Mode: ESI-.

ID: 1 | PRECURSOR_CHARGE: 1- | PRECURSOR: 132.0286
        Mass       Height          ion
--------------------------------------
     88.0386          999 C3H6NO2- (loss of CO2)
    132.0283          230 C4H6NO4- (precursor)
    115.0015          219 C4H3O4- (loss of NH3)
    127.0922          159
     71.0121          151 C3H3O2- (loss of CH3NO2)
     99.9619          150
     59.0801          137
//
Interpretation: Aspartic acid, NC(CC(=O)O)C(=O)O; C4H7NO4, [M-H]-. No standard was run. Likely class: Carboxylic acids and derivatives. (p = 0.94). Elutes at 9.5 min. Collision energy 30.
Candidates for C4H7NO4 [M-H]-, with the chance of each: Aspartic acid, NC(CC(=O)O)C(=O)O (94%); something else (6%)

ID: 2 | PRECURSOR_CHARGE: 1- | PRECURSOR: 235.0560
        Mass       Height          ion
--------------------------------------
     72.9915          999     C2HO3-
    235.0559          780 C7H11N2O7- (precursor)
     59.0123          583    C2H3O2-
     71.0122          357    C3H3O2-
    113.0340          306  C4H5N2O2-
    130.0491          249   C5H8NO3-
    101.0340          230  C3H5N2O2-
    103.0020          184    C3H3O4-
    192.0497          178 C6H10NO6- (loss of HNCO)
    190.9828          157
//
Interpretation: C7H11N2O7-; most likely C7H12N2O7 as [M-H]-. No structure assigned. (p = 0.98). Elutes at 9.5 min. Collision energy 30.
Candidates for C7H12N2O7 [M-H]-, with the chance of each: NC(=O)NC(C=O)C(O)C(O)C(O)C(=O)O (in silico) (15%); something else (85%)

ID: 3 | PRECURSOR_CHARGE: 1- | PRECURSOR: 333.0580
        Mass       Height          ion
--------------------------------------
    333.0581          999 C9H18O11P- (precursor)
    152.9941          602   C3H6O5P-
    241.0108          298 C6H10O8P- (loss of C3H8O3)
     78.9573          144       O3P-
    171.0051           47   C3H8O6P-
//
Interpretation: C9H18O11P-; most likely C9H19O11P as [M-H]-. No structure assigned. (p = 1.00). Elutes at 9.9 min. Collision energy 30.
Candidates for C9H19O11P [M-H]-, with the chance of each: Glycerylphosphoinositol, O=P(O)(OCC(O)CO)OC1C(O)C(O)C(O)C(O)C1O (49%); O=P(O)(OCC(O)CO)OC1OC(CO)C(O)C(O)C1O (7%); O=P(O)(OC(CO)CO)OC1C(O)C(O)C(O)C(O)C1O (in silico) (3%); something else (41%)

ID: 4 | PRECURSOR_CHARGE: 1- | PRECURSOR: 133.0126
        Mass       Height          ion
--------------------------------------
    115.0022          999 C4H3O4- (loss of H2O)
     71.0121          464 C3H3O2- (loss of CH2O3)
     85.8732          224
     82.0833          218
//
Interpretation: Composition C4H5O5-; not identified further. (p = 0.92). Elutes at 10.9 min. Collision energy 30.

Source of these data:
Organism or sample type: Homo sapiens
MS platform: Thermo Q Exactive Plus Orbitrap
Material: jejunum lumen supernatant
Time: time point 1
Method: HILIC, negative mode
Sample metadata: factor: Time point 1
Project: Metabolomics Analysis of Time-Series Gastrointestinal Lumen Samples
